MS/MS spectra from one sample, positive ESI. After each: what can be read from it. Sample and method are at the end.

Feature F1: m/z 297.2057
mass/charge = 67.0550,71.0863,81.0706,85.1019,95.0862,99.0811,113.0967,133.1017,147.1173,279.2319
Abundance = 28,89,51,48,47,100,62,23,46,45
annotation = C5H7+,C5H11+,C6H9+,C6H13+,C7H11+,C6H11O+ loss of C11H18O3,C7H13O+ loss of C10H16O3,C10H13+ loss of C7H16O4,C11H15+ loss of C6H14O4,-
What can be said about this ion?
Tentative composition C17H29O4+. tR 13.3 min.

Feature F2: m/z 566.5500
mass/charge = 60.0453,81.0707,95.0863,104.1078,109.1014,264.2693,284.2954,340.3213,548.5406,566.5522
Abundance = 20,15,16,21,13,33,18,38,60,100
annotation = C2H6NO+,C6H9+,C7H11+,-,C8H13+,C18H34N+,C18H38NO+,C21H42NO2+,C36H70NO2+ loss of H2O,C36H72NO3+ precursor
What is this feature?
Lipid: Cer 18:1;O2/18:0 (C36H71NO3, [M+H]+). tR 13.4 min.

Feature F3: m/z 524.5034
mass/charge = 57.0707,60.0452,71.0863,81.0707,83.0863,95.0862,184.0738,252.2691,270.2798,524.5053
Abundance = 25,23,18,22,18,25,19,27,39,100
annotation = C4H9+,C2H6NO+,C5H11+,C6H9+,C6H11+,C7H11+,-,C17H34N+,C17H36NO+,C33H66NO3+ precursor
Which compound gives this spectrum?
The ion is best explained as C33H66NO3+. tR 13.3 min.

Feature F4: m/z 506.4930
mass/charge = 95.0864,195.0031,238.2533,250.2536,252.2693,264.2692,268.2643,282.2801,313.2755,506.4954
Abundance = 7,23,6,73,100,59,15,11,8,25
annotation = C7H11+,-,C16H32N+,C17H32N+,C17H34N+,C18H34N+,C17H34NO+,C18H36NO+,-,C33H64NO2+ precursor
Best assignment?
[M+H-H2O]+ of Cer 33:1;O2, C33H65NO3 (rule-based lipid annotation). tR 13.4 min.

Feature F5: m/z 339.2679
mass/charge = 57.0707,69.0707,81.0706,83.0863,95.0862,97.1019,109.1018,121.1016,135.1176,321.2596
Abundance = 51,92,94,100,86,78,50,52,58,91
annotation = C4H9+,C5H9+,C6H9+,C6H11+,C7H11+,C7H13+,C8H13+,C9H13+,C10H15+,C24H33+ loss of H2O
What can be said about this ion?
Tentative composition C24H35O+. tR 13.3 min.

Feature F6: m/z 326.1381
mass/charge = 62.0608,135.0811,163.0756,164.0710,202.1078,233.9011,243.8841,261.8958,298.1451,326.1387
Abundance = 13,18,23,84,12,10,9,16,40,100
annotation = C2H8NO+,C9H11O+ loss of C10H9NO3,C10H11O2+ loss of C9H9NO2,C9H10NO2+ loss of C10H10O2,-,-,-,-,C18H20NO3+ loss of CO,C19H20NO4+ precursor
Best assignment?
Tentative composition C19H20NO4+. tR 13.3 min.

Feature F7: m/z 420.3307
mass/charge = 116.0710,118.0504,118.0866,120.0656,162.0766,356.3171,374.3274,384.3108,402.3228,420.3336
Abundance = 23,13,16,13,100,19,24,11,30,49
annotation = C5H10NO2+,C4H8NO3+,C5H12NO2+,C4H10NO3+,C6H12NO4+,C21H42NO3+ loss of CH2O2 + H2O,C21H44NO4+ loss of CH2O2,-,C22H44NO5+ loss of H2O,C22H46NO6+ precursor
What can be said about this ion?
C22H46NO6+; most likely C22H45NO6 as [M+H]+. No structure assigned. tR 13.2 min.
Candidates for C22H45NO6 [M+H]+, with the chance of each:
CCCCCCCCCCCCCCC(O)C(O)C(CO)NC(C(=O)O)C(C)O (in silico): 0.18
none of these: 0.82

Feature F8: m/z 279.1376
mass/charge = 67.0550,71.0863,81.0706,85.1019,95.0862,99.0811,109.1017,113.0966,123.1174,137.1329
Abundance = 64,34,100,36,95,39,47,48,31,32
annotation = C5H7+,C5H11+,C6H9+ loss of C13H10O2,-,C7H11+ loss of C12H8O2,C6H11O+ loss of C13H8O,C8H13+ loss of C11H6O2,C7H13O+ loss of C12H6O,-,-
Best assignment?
Composition C19H19O2+; not identified further. tR 13.3 min.

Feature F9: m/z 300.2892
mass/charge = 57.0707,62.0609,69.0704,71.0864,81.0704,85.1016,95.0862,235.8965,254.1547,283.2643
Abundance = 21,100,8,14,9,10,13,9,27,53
annotation = C4H9+,C2H8NO+,C5H9+,C5H11+,C6H9+,C6H13+,C7H11+,-,-,C18H35O2+ loss of NH3
What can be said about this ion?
Level 3: NAE 16:0 | C18H37NO2 | [M+H]+. tR 13.4 min.

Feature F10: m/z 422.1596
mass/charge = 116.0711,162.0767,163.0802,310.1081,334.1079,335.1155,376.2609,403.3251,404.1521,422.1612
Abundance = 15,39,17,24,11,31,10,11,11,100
annotation = C5H10NO2+,C6H12NO4+,-,C18H16NO4+ loss of C6H8O2,C20H16NO4+ loss of C4H8O2,C20H17NO4+•,-,-,C24H22NO5+ loss of H2O,C24H24NO6+ precursor
Best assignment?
Tentative composition C24H24NO6+. tR 13.3 min.

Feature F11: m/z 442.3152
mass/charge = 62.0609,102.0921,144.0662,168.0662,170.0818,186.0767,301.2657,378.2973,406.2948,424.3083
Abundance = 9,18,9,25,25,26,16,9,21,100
annotation = C2H8NO+,C5H12NO+,C6H10NO3+,C8H10NO3+,C8H12NO3+,C8H12NO4+,-,-,-,C24H42NO5+ loss of H2O
What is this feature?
Tentative composition C24H44NO6+. tR 13.3 min.

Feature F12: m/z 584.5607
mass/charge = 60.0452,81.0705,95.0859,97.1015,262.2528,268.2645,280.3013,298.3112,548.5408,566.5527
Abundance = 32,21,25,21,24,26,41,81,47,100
annotation = C2H6NO+,C6H9+,C7H11+,C7H13+,-,C17H34NO+,C19H38N+,C19H40NO+,C36H70NO2+ loss of 2 H2O,C36H72NO3+ loss of H2O
Which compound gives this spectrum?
C36H74NO4+; most likely C36H73NO4 as [M+H]+. No structure assigned. tR 13.3 min.

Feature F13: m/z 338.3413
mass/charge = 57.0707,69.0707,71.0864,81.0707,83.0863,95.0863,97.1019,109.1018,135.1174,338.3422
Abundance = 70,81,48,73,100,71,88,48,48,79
annotation = C4H9+,C5H9+,C5H11+,C6H9+,C6H11+,C7H11+,C7H13+,C8H13+,C10H15+,C22H44NO+ precursor
Identity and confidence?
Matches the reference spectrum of FA 22:1 amide: C22H43NO, ion [M+H]+. Double-bond position and branching are not determined. tR 13.4 min.

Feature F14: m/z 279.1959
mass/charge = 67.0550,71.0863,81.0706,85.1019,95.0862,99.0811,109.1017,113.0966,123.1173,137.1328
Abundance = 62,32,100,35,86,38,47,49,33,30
annotation = C5H7+,C5H11+,C6H9+ loss of C11H18O3,C6H13+ loss of C11H14O3,C7H11+ loss of C10H16O3,C6H11O+ loss of C11H16O2,C8H13+ loss of C9H14O3,C7H13O+ loss of C10H14O2,C9H15+ loss of C8H12O3,C10H17+ loss of C7H10O3
Best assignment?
Composition C17H27O3+; not identified further. tR 13.3 min.

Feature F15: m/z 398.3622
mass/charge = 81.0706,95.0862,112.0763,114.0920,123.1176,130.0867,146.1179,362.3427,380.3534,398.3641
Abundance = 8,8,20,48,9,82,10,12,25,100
annotation = C6H9+,C7H11+,C6H10NO+,C6H12NO+,C9H15+,C6H12NO2+,C7H16NO2+,C24H44NO+ loss of 2 H2O,C24H46NO2+ loss of H2O,C24H48NO3+ precursor
Identity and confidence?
Composition C24H48NO3+; not identified further. tR 13.3 min.

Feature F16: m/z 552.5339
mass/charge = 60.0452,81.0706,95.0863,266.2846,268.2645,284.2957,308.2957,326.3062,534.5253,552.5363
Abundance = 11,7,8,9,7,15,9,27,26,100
annotation = C2H6NO+,C6H9+,C7H11+,C18H36N+,C17H34NO+,C18H38NO+,C20H38NO+,C20H40NO2+,C35H68NO2+ loss of H2O,C35H70NO3+ precursor
Which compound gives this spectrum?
Composition C35H70NO3+; not identified further. tR 13.4 min.

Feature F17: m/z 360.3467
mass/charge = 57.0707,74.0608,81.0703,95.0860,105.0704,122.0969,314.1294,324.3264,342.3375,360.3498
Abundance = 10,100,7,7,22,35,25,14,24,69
annotation = C4H9+,C3H8NO+,C6H9+,C7H11+,C8H9+,C8H12N+,-,C21H42NO+ loss of 2 H2O,C21H44NO2+ loss of H2O,C21H46NO3+ precursor
Which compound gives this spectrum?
Composition C21H46NO3+; not identified further. tR 13.3 min.

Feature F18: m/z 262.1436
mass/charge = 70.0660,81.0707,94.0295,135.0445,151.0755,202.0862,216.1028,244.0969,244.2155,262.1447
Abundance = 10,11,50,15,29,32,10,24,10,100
annotation = C4H8N+ loss of C11H12O3,C6H9+ loss of C9H11NO3,C5H4NO+ loss of C10H16O2,C8H7O2+ loss of C7H13NO,C9H11O2+ loss of C6H9NO,C12H12NO2+ loss of C3H8O,C13H14NO2+ loss of C2H6O,-,-,C15H20NO3+ precursor
What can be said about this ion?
Composition C15H20NO3+; not identified further. tR 13.2 min.

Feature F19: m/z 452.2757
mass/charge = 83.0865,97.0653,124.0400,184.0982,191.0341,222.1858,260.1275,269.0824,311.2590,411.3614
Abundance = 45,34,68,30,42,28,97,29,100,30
annotation = C6H11+,C6H9O+,C6H6NO2+,C9H14NO3+,C10H7O4+,C14H24NO+,C8H23NO6P+ loss of C13H20O,-,C19H35O3+ loss of C2H8NO4P,-
Best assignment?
LPE 16:1, C21H42NO7P, [M+H]+; lysophosphatidylethanolamine by its class-specific fragments. tR 13.4 min.

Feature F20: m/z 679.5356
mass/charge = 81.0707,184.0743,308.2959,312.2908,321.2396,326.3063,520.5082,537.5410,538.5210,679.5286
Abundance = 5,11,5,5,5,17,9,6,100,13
annotation = C6H9+,C5H15NO4P+,C20H38NO+,C19H38NO2+,-,C20H40NO2+,-,-,C34H68NO3+ loss of C2H8NO4P,-
Best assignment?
Composition C36H76N2O7P+; not identified further. tR 13.3 min.

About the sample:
Source given for the study: cereal vinegar sediment (food)
Acquired on: Q Exactive HF-X
Method: positive mode, HSS T3, Q Exactive HF-X
Material: cereal vinegar sediment
Extract: 80% methanol
Title: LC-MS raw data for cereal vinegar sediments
Tags: cereal vinegar sediment, LC-MS
